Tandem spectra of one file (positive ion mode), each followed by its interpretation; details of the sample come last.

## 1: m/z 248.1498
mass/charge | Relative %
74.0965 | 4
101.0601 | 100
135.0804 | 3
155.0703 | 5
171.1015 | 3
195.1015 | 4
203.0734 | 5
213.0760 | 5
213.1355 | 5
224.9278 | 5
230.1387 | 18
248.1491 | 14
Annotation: The ion is C11H22NO5+. Retention time: 2.3 min.
Peak formulas, by exact mass: 101.0601 C5H9O2+ | 155.0703 C8H11O3+ (loss of C3H11NO2) | 230.1387 C11H20NO4+ (loss of H2O) | 248.1491 precursor

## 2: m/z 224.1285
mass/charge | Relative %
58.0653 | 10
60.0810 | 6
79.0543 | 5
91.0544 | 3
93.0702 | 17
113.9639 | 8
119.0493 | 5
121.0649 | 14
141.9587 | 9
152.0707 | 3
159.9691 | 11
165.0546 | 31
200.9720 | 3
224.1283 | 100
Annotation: The ion is C12H18NO3+. Retention time: 2.3 min.
Peak formulas, by exact mass: 58.0653 C3H8N+ | 60.0810 C3H10N+ | 79.0543 C6H7+ | 91.0544 C7H7+ | 93.0702 C7H9+ | 119.0493 C8H7O+ | 121.0649 C8H9O+ | 152.0707 C8H10NO2+ (loss of C4H8O) | 165.0546 C9H9O3+ (loss of C3H9N) | 224.1283 precursor

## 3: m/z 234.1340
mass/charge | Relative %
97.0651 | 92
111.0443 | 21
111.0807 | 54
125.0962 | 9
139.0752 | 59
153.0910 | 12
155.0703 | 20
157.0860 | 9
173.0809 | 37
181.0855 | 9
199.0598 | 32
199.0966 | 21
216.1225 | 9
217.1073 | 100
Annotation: Likely formula C10H16O5 ([M+NH4]+, ion C10H20NO5+). Retention time: 2.3 min.
Peak formulas, by exact mass: 97.0651 C6H9O+ | 111.0443 C6H7O2+ | 111.0807 C7H11O+ | 125.0962 C8H13O+ | 139.0752 C8H11O2+ (loss of C2H9NO3) | 153.0910 C9H13O2+ (loss of CH7NO3) | 155.0703 C8H11O3+ (loss of C2H9NO2) | 157.0860 C8H13O3+ (loss of C2H7NO2) | 173.0809 C8H13O4+ (loss of C2H7NO) | 181.0855 C10H13O3+ (loss of 2 H2O + NH3) | 199.0966 C10H15O4+ (loss of H2O + NH3) | 216.1225 C10H18NO4+ (loss of H2O) | 217.1073 C10H17O5+ (loss of NH3)

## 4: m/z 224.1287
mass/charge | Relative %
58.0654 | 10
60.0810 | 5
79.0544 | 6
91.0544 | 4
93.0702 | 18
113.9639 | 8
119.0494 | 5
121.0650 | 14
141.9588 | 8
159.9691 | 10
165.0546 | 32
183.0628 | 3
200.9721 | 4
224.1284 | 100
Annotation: The ion is C12H18NO3+. Retention time: 2.2 min.
Peak formulas, by exact mass: 58.0654 C3H8N+ | 60.0810 C3H10N+ | 79.0544 C6H7+ | 91.0544 C7H7+ | 93.0702 C7H9+ | 119.0494 C8H7O+ | 121.0650 C8H9O+ | 165.0546 C9H9O3+ (loss of C3H9N) | 224.1284 precursor

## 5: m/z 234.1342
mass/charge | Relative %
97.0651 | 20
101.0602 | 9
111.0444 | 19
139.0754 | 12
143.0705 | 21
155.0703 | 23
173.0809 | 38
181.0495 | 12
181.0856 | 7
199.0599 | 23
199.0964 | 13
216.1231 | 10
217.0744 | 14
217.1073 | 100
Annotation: The ion is C10H20NO5+. Retention time: 2.2 min.
Peak formulas, by exact mass: 97.0651 C6H9O+ | 101.0602 C5H9O2+ | 111.0444 C6H7O2+ | 139.0754 C8H11O2+ (loss of C2H9NO3) | 143.0705 C7H11O3+ (loss of C3H9NO2) | 155.0703 C8H11O3+ (loss of C2H9NO2) | 173.0809 C8H13O4+ (loss of C2H7NO) | 181.0856 C10H13O3+ (loss of 2 H2O + NH3) | 199.0964 C10H15O4+ (loss of H2O + NH3) | 216.1231 C10H18NO4+ (loss of H2O) | 217.1073 C10H17O5+ (loss of NH3)

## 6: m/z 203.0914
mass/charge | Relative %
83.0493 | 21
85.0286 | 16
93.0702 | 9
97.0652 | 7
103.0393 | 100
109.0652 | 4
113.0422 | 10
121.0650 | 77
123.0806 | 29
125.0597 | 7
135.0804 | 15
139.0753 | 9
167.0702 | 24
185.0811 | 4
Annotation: The ion is C9H15O5+. Another ion of the same compound would help confirm this. Retention time: 2.2 min.
Peak formulas, by exact mass: 83.0493 C5H7O+ | 85.0286 C4H5O2+ | 93.0702 C7H9+ | 97.0652 C6H9O+ | 103.0393 C4H7O3+ | 109.0652 C7H9O+ (loss of C2H6O4) | 121.0650 C8H9O+ (loss of CH6O4) | 125.0597 C7H9O2+ (loss of C2H6O3) | 139.0753 C8H11O2+ (loss of CH2O2 + H2O) | 167.0702 C9H11O3+ (loss of 2 H2O) | 185.0811 C9H13O4+ (loss of H2O)

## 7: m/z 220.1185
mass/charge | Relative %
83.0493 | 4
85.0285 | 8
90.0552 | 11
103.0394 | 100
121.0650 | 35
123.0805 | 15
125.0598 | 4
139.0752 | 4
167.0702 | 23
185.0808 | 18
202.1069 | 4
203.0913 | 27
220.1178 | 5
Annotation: The ion is C9H18NO5+. Retention time: 2.1 min.
Peak formulas, by exact mass: 85.0285 C4H5O2+ | 90.0552 C3H8NO2+ | 103.0394 C4H7O3+ | 121.0650 C8H9O+ (loss of CH9NO4) | 167.0702 C9H11O3+ (loss of 2 H2O + NH3) | 185.0808 C9H13O4+ (loss of H2O + NH3) | 202.1069 C9H16NO4+ (loss of H2O) | 203.0913 C9H15O5+ (loss of NH3) | 220.1178 precursor

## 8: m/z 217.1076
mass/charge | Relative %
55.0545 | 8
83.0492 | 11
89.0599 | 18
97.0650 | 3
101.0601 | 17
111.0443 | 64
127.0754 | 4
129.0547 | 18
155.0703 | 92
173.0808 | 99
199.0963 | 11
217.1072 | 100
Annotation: The ion is C10H17O5+. Retention time: 2.1 min.
Peak formulas, by exact mass: 55.0545 C4H7+ | 83.0492 C5H7O+ | 89.0599 C4H9O2+ | 101.0601 C5H9O2+ | 111.0443 C6H7O2+ | 129.0547 C6H9O3+ (loss of C4H8O2) | 155.0703 C8H11O3+ (loss of C2H6O2) | 173.0808 C8H13O4+ (loss of C2H4O) | 199.0963 C10H15O4+ (loss of H2O) | 217.1072 precursor

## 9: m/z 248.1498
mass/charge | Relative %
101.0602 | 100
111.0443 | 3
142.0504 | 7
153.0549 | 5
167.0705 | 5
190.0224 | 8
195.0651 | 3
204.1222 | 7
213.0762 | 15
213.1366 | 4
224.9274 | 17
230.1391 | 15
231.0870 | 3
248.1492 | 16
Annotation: Likely formula C11H18O5 ([M+NH4]+, ion C11H22NO5+). Retention time: 2.2 min.
Peak formulas, by exact mass: 101.0602 C5H9O2+ | 153.0549 C8H9O3+ (loss of C3H13NO2) | 167.0705 C9H11O3+ (loss of C2H11NO2) | 204.1222 C9H18NO4+ (loss of C2H4O) | 230.1391 C11H20NO4+ (loss of H2O) | 248.1492 precursor

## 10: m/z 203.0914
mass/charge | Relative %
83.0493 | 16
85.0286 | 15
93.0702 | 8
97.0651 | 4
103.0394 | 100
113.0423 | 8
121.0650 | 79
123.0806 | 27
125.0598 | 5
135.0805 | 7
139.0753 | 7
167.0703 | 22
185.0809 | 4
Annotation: The ion is C9H15O5+. Another ion of the same compound would help confirm this. Retention time: 2.1 min.
Peak formulas, by exact mass: 83.0493 C5H7O+ | 85.0286 C4H5O2+ | 93.0702 C7H9+ | 97.0651 C6H9O+ | 103.0394 C4H7O3+ | 121.0650 C8H9O+ (loss of CH6O4) | 125.0598 C7H9O2+ (loss of C2H6O3) | 139.0753 C8H11O2+ (loss of CH2O2 + H2O) | 167.0703 C9H11O3+ (loss of 2 H2O) | 185.0809 C9H13O4+ (loss of H2O)

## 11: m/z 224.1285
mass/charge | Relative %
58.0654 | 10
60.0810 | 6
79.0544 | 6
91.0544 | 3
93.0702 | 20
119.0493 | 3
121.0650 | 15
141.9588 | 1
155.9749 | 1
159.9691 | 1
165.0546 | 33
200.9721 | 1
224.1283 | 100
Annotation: The ion is C12H18NO3+. Retention time: 2.0 min.
Peak formulas, by exact mass: 58.0654 C3H8N+ | 60.0810 C3H10N+ | 79.0544 C6H7+ | 91.0544 C7H7+ | 93.0702 C7H9+ | 119.0493 C8H7O+ | 121.0650 C8H9O+ | 165.0546 C9H9O3+ (loss of C3H9N) | 224.1283 precursor

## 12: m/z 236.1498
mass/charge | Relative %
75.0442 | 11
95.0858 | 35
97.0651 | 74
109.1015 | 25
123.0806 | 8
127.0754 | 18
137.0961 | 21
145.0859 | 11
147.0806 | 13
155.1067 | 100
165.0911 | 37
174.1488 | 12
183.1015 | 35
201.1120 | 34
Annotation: The ion is C10H22NO5+. Retention time: 2.1 min.
Peak formulas, by exact mass: 75.0442 C3H7O2+ | 95.0858 C7H11+ | 97.0651 C6H9O+ | 109.1015 C8H13+ | 127.0754 C7H11O2+ | 137.0961 C9H13O+ (loss of CH9NO4) | 145.0859 C7H13O3+ (loss of C3H9NO2) | 147.0806 C10H11O+ (loss of H11NO4) | 155.1067 C9H15O2+ (loss of CH7NO3) | 165.0911 C10H13O2+ (loss of H9NO3) | 174.1488 C9H20NO2+ (loss of CH2O3) | 183.1015 C10H15O3+ (loss of 2 H2O + NH3) | 201.1120 C10H17O4+ (loss of H2O + NH3)

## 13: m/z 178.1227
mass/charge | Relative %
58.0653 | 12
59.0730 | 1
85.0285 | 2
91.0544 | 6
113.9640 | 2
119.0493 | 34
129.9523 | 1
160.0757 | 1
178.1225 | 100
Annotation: The ion is C11H16NO+. Retention time: 2.4 min.
Ranked candidates for C11H16NO [M]+: (3-formylphenyl)methyl-trimethylazanium, C[N+](C)(C)Cc1cccc(C=O)c1, p=0.15 | (2-formylphenyl)methyl-trimethylazanium, C[N+](C)(C)Cc1ccccc1C=O, p=0.15 | trimethyl(phenacyl)azanium, C[N+](C)(C)CC(=O)c1ccccc1, p=0.15 | (4-formylphenyl)methyl-trimethylazanium, C[N+](C)(C)Cc1ccc(C=O)cc1, p=0.04 | none of these, p=0.51
Peak formulas, by exact mass: 58.0653 C3H8N+ | 91.0544 C7H7+ (loss of C4H9NO) | 119.0493 C8H7O+ (loss of C3H9N) | 178.1225 precursor

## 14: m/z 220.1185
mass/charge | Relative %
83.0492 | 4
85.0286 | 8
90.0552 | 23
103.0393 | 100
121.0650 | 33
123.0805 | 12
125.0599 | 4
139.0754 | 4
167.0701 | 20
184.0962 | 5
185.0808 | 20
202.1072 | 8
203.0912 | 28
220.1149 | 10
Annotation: The ion is C9H18NO5+. Retention time: 2.0 min.
Peak formulas, by exact mass: 83.0492 C5H7O+ | 85.0286 C4H5O2+ | 90.0552 C3H8NO2+ | 103.0393 C4H7O3+ | 121.0650 C8H9O+ (loss of CH9NO4) | 139.0754 C8H11O2+ (loss of CH7NO3) | 167.0701 C9H11O3+ (loss of 2 H2O + NH3) | 184.0962 C9H14NO3+ (loss of 2 H2O) | 185.0808 C9H13O4+ (loss of H2O + NH3) | 202.1072 C9H16NO4+ (loss of H2O) | 203.0912 C9H15O5+ (loss of NH3)

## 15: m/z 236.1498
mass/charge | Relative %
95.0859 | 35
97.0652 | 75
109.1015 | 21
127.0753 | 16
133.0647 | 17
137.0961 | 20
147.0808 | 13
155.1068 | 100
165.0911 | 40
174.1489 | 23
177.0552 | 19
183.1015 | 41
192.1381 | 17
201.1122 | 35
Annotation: The ion is C10H22NO5+. Retention time: 2.2 min.
Peak formulas, by exact mass: 95.0859 C7H11+ | 97.0652 C6H9O+ | 109.1015 C8H13+ | 127.0753 C7H11O2+ | 133.0647 C9H9O+ | 137.0961 C9H13O+ (loss of CH9NO4) | 147.0808 C10H11O+ (loss of H11NO4) | 155.1068 C9H15O2+ (loss of CH7NO3) | 165.0911 C10H13O2+ (loss of H9NO3) | 174.1489 C9H20NO2+ (loss of CH2O3) | 183.1015 C10H15O3+ (loss of 2 H2O + NH3) | 201.1122 C10H17O4+ (loss of H2O + NH3)

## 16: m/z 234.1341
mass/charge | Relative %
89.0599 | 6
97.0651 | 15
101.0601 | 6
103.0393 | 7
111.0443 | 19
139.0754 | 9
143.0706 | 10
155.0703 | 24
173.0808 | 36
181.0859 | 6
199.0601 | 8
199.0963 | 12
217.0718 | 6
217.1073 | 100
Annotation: The ion is C10H20NO5+. Retention time: 2.0 min.
Peak formulas, by exact mass: 89.0599 C4H9O2+ | 97.0651 C6H9O+ | 101.0601 C5H9O2+ | 103.0393 C4H7O3+ | 111.0443 C6H7O2+ | 139.0754 C8H11O2+ (loss of C2H9NO3) | 143.0706 C7H11O3+ (loss of C3H9NO2) | 155.0703 C8H11O3+ (loss of C2H9NO2) | 173.0808 C8H13O4+ (loss of C2H7NO) | 181.0859 C10H13O3+ (loss of 2 H2O + NH3) | 199.0963 C10H15O4+ (loss of H2O + NH3) | 217.1073 C10H17O5+ (loss of NH3)

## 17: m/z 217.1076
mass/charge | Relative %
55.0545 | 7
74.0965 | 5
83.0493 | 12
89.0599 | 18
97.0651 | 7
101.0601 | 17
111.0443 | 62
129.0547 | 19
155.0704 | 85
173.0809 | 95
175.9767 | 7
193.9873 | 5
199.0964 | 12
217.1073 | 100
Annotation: The ion is C10H17O5+. Retention time: 2.2 min.
Peak formulas, by exact mass: 55.0545 C4H7+ | 83.0493 C5H7O+ | 89.0599 C4H9O2+ | 97.0651 C6H9O+ | 101.0601 C5H9O2+ | 111.0443 C6H7O2+ | 129.0547 C6H9O3+ (loss of C4H8O2) | 155.0704 C8H11O3+ (loss of C2H6O2) | 173.0809 C8H13O4+ (loss of C2H4O) | 199.0964 C10H15O4+ (loss of H2O) | 217.1073 precursor

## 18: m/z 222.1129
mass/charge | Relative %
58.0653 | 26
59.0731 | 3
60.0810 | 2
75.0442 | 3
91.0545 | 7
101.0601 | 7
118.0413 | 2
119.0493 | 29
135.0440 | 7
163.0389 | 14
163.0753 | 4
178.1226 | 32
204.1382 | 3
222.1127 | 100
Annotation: The ion is C12H16NO3+. Retention time: 2.4 min.
Peak formulas, by exact mass: 58.0653 C3H8N+ | 60.0810 C3H10N+ | 75.0442 C3H7O2+ | 91.0545 C7H7+ | 101.0601 C5H9O2+ | 119.0493 C8H7O+ | 135.0440 C8H7O2+ (loss of C4H9NO) | 163.0389 C9H7O3+ (loss of C3H9N) | 163.0753 C10H11O2+ (loss of C2H5NO) | 178.1226 C11H16NO+ (loss of CO2) | 222.1127 precursor

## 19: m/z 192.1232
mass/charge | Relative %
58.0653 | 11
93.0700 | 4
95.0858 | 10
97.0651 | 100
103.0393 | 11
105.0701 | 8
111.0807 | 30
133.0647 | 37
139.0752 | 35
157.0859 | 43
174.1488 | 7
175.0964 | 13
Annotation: Likely formula C8H14O4 ([M+NH4]+, ion C8H18NO4+). Retention time: 2.3 min.
Peak formulas, by exact mass: 95.0858 C7H11+ (loss of CH7NO4) | 97.0651 C6H9O+ (loss of C2H9NO3) | 103.0393 C4H7O3+ (loss of C4H11NO) | 111.0807 C7H11O+ (loss of CH7NO3) | 139.0752 C8H11O2+ (loss of 2 H2O + NH3) | 157.0859 C8H13O3+ (loss of H2O + NH3) | 175.0964 C8H15O4+ (loss of NH3)

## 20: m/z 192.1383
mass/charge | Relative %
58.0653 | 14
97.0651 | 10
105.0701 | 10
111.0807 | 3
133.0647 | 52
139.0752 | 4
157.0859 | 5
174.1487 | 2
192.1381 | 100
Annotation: The ion is C12H18NO+. Retention time: 2.4 min.
Ranked candidates for C12H18NO [M]+: (4-acetylphenyl)methyl-trimethylazanium, CC(=O)c1ccc(C[N+](C)(C)C)cc1, p=0.40 | trimethyl-(2-oxo-1-phenylpropyl)azanium, CC(=O)C(c1ccccc1)[N+](C)(C)C, p=0.04 | none of these, p=0.56
Peak formulas, by exact mass: 58.0653 C3H8N+ | 97.0651 C6H9O+ (loss of C6H9N) | 105.0701 C8H9+ (loss of C4H9NO) | 111.0807 C7H11O+ (loss of C5H7N) | 133.0647 C9H9O+ (loss of C3H9N) | 192.1381 precursor

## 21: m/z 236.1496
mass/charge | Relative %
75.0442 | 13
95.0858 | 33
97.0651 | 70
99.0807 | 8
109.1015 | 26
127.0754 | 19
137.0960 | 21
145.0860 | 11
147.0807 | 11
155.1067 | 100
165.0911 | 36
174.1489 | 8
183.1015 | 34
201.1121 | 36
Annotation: The ion is C10H22NO5+. Retention time: 2.0 min.
Peak formulas, by exact mass: 75.0442 C3H7O2+ | 95.0858 C7H11+ | 97.0651 C6H9O+ | 99.0807 C6H11O+ | 109.1015 C8H13+ | 127.0754 C7H11O2+ | 137.0960 C9H13O+ (loss of CH9NO4) | 145.0860 C7H13O3+ (loss of C3H9NO2) | 147.0807 C10H11O+ (loss of H11NO4) | 155.1067 C9H15O2+ (loss of CH7NO3) | 165.0911 C10H13O2+ (loss of H9NO3) | 174.1489 C9H20NO2+ (loss of CH2O3) | 183.1015 C10H15O3+ (loss of 2 H2O + NH3) | 201.1121 C10H17O4+ (loss of H2O + NH3)

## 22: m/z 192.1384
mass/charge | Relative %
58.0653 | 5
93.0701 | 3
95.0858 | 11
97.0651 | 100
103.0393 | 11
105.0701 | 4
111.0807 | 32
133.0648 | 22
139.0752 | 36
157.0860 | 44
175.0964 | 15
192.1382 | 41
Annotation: The ion is C12H18NO+. Retention time: 2.3 min.
Ranked candidates for C12H18NO [M]+: (4-acetylphenyl)methyl-trimethylazanium, CC(=O)c1ccc(C[N+](C)(C)C)cc1, p=0.40 | trimethyl-(2-oxo-1-phenylpropyl)azanium, CC(=O)C(c1ccccc1)[N+](C)(C)C, p=0.04 | none of these, p=0.56
Peak formulas, by exact mass: 58.0653 C3H8N+ | 95.0858 C7H11+ (loss of C5H7NO) | 97.0651 C6H9O+ (loss of C6H9N) | 111.0807 C7H11O+ (loss of C5H7N) | 133.0648 C9H9O+ (loss of C3H9N) | 192.1382 precursor

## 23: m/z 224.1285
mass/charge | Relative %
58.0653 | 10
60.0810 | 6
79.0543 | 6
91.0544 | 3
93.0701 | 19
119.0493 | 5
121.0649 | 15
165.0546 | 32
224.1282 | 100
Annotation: The ion is C12H18NO3+. Retention time: 2.1 min.
Peak formulas, by exact mass: 58.0653 C3H8N+ | 60.0810 C3H10N+ | 79.0543 C6H7+ | 91.0544 C7H7+ | 93.0701 C7H9+ | 119.0493 C8H7O+ | 121.0649 C8H9O+ | 165.0546 C9H9O3+ (loss of C3H9N) | 224.1282 precursor

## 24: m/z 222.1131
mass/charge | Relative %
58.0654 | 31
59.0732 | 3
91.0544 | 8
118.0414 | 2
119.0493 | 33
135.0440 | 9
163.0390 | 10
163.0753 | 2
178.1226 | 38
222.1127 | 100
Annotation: The ion is C12H16NO3+. Retention time: 2.1 min.
Ranked candidates for C12H16NO3 [M]+: C[N+](C)(C)CC(=O)c1ccc(C(=O)O)cc1 (in silico), p=0.09 | C[N+](C)(C)C(C(=O)O)C(=O)c1ccccc1 (in silico), p=0.07 | none of these, p=0.84
Peak formulas, by exact mass: 58.0654 C3H8N+ | 91.0544 C7H7+ | 119.0493 C8H7O+ | 135.0440 C8H7O2+ (loss of C4H9NO) | 163.0390 C9H7O3+ (loss of C3H9N) | 163.0753 C10H11O2+ (loss of C2H5NO) | 178.1226 C11H16NO+ (loss of CO2) | 222.1127 precursor

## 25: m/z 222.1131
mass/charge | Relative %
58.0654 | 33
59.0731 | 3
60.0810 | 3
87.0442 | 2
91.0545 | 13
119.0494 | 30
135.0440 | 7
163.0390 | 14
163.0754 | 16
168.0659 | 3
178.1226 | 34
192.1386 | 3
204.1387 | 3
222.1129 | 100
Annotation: The ion is C12H16NO3+. Retention time: 2.2 min.
Ranked candidates for C12H16NO3 [M]+: C[N+](C)(C)CC(=O)c1ccc(C(=O)O)cc1 (in silico), p=0.09 | C[N+](C)(C)C(C(=O)O)C(=O)c1ccccc1 (in silico), p=0.07 | none of these, p=0.84
Peak formulas, by exact mass: 58.0654 C3H8N+ | 60.0810 C3H10N+ | 87.0442 C4H7O2+ | 91.0545 C7H7+ | 119.0494 C8H7O+ | 135.0440 C8H7O2+ (loss of C4H9NO) | 163.0390 C9H7O3+ (loss of C3H9N) | 163.0754 C10H11O2+ (loss of C2H5NO) | 168.0659 C8H10NO3+ (loss of C4H6) | 178.1226 C11H16NO+ (loss of CO2) | 222.1129 precursor

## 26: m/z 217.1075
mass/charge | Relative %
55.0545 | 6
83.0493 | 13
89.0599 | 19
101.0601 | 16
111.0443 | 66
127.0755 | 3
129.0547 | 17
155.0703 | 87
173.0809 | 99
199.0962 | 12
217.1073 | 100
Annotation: The ion is C10H17O5+. Retention time: 2.0 min.
Peak formulas, by exact mass: 55.0545 C4H7+ | 83.0493 C5H7O+ | 89.0599 C4H9O2+ | 101.0601 C5H9O2+ | 111.0443 C6H7O2+ | 129.0547 C6H9O3+ (loss of C4H8O2) | 155.0703 C8H11O3+ (loss of C2H6O2) | 173.0809 C8H13O4+ (loss of C2H4O) | 199.0962 C10H15O4+ (loss of H2O) | 217.1073 precursor

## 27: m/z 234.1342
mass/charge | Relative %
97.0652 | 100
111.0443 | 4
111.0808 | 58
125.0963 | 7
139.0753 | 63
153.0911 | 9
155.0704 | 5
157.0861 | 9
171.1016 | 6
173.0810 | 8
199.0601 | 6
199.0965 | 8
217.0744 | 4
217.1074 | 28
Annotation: Likely formula C10H16O5 ([M+NH4]+, ion C10H20NO5+). Retention time: 2.2 min.
Peak formulas, by exact mass: 97.0652 C6H9O+ | 111.0443 C6H7O2+ | 111.0808 C7H11O+ | 125.0963 C8H13O+ | 139.0753 C8H11O2+ (loss of C2H9NO3) | 153.0911 C9H13O2+ (loss of CH7NO3) | 155.0704 C8H11O3+ (loss of C2H9NO2) | 157.0861 C8H13O3+ (loss of C2H7NO2) | 171.1016 C9H15O3+ (loss of CH5NO2) | 173.0810 C8H13O4+ (loss of C2H7NO) | 199.0965 C10H15O4+ (loss of H2O + NH3) | 217.1074 C10H17O5+ (loss of NH3)

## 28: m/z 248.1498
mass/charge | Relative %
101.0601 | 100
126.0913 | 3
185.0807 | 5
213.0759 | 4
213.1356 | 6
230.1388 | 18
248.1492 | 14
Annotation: The ion is C11H22NO5+. Retention time: 2.4 min.
Peak formulas, by exact mass: 101.0601 C5H9O2+ | 185.0807 C9H13O4+ (loss of C2H9NO) | 230.1388 C11H20NO4+ (loss of H2O) | 248.1492 precursor

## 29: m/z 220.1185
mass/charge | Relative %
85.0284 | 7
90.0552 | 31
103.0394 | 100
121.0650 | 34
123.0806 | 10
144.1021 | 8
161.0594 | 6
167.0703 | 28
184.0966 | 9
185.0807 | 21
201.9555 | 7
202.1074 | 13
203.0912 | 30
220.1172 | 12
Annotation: The ion is C9H18NO5+. Retention time: 2.2 min.
Peak formulas, by exact mass: 85.0284 C4H5O2+ | 90.0552 C3H8NO2+ | 103.0394 C4H7O3+ | 121.0650 C8H9O+ (loss of CH9NO4) | 144.1021 C7H14NO2+ (loss of C2H4O3) | 167.0703 C9H11O3+ (loss of 2 H2O + NH3) | 184.0966 C9H14NO3+ (loss of 2 H2O) | 185.0807 C9H13O4+ (loss of H2O + NH3) | 202.1074 C9H16NO4+ (loss of H2O) | 203.0912 C9H15O5+ (loss of NH3) | 220.1172 precursor

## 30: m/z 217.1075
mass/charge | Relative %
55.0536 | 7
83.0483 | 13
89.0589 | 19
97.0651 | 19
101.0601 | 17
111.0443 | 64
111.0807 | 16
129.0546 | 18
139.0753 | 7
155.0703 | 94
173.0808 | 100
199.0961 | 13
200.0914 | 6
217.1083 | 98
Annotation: The ion is C10H17O5+. Retention time: 2.4 min.
Peak formulas, by exact mass: 55.0536 C4H7+ | 83.0483 C5H7O+ | 89.0589 C4H9O2+ | 97.0651 C6H9O+ | 101.0601 C5H9O2+ | 111.0443 C6H7O2+ | 111.0807 C7H11O+ | 129.0546 C6H9O3+ (loss of C4H8O2) | 139.0753 C8H11O2+ (loss of C2H6O3) | 155.0703 C8H11O3+ (loss of C2H6O2) | 173.0808 C8H13O4+ (loss of C2H4O) | 199.0961 C10H15O4+ (loss of H2O) | 217.1083 precursor

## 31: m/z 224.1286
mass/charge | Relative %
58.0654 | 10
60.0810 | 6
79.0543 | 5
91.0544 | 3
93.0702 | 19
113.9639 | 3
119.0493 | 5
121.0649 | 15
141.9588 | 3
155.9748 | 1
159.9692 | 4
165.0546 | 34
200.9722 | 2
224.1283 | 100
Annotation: The ion is C12H18NO3+. Retention time: 2.1 min.
Peak formulas, by exact mass: 58.0654 C3H8N+ | 60.0810 C3H10N+ | 79.0543 C6H7+ | 91.0544 C7H7+ | 93.0702 C7H9+ | 119.0493 C8H7O+ | 121.0649 C8H9O+ | 165.0546 C9H9O3+ (loss of C3H9N) | 224.1283 precursor

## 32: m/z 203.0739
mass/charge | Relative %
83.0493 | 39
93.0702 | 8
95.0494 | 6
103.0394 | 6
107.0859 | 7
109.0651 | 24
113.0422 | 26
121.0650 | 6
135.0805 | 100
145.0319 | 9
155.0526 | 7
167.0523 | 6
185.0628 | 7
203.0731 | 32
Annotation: Level 4: C9H15O3S+. Retention time: 2.2 min.
Peak formulas, by exact mass: 83.0493 C5H7O+ | 93.0702 C7H9+ | 95.0494 C6H7O+ | 103.0394 C4H7O3+ | 107.0859 C8H11+ (loss of CH4O3S) | 109.0651 C7H9O+ (loss of C2H6O2S) | 113.0422 C6H9S+ (loss of C3H6O3) | 121.0650 C8H9O+ (loss of CH6O2S) | 135.0805 C9H11O+ (loss of H4O2S) | 145.0319 C6H9O2S+ (loss of C3H6O) | 155.0526 C8H11OS+ (loss of CH4O2) | 167.0523 C9H11OS+ (loss of 2 H2O) | 185.0628 C9H13O2S+ (loss of H2O) | 203.0731 precursor

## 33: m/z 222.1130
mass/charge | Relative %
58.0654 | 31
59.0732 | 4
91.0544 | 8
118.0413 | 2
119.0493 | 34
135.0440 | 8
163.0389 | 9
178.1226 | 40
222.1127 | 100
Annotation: The ion is C12H16NO3+. Retention time: 2.0 min.
Ranked candidates for C12H16NO3 [M]+: C[N+](C)(C)CC(=O)c1ccc(C(=O)O)cc1 (in silico), p=0.09 | C[N+](C)(C)C(C(=O)O)C(=O)c1ccccc1 (in silico), p=0.07 | none of these, p=0.84
Peak formulas, by exact mass: 58.0654 C3H8N+ | 91.0544 C7H7+ | 119.0493 C8H7O+ | 135.0440 C8H7O2+ (loss of C4H9NO) | 163.0389 C9H7O3+ (loss of C3H9N) | 178.1226 C11H16NO+ (loss of CO2) | 222.1127 precursor

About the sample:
Organism listed for the study: Cyanobacteria
Mass spectrometer: Q Exactive
Study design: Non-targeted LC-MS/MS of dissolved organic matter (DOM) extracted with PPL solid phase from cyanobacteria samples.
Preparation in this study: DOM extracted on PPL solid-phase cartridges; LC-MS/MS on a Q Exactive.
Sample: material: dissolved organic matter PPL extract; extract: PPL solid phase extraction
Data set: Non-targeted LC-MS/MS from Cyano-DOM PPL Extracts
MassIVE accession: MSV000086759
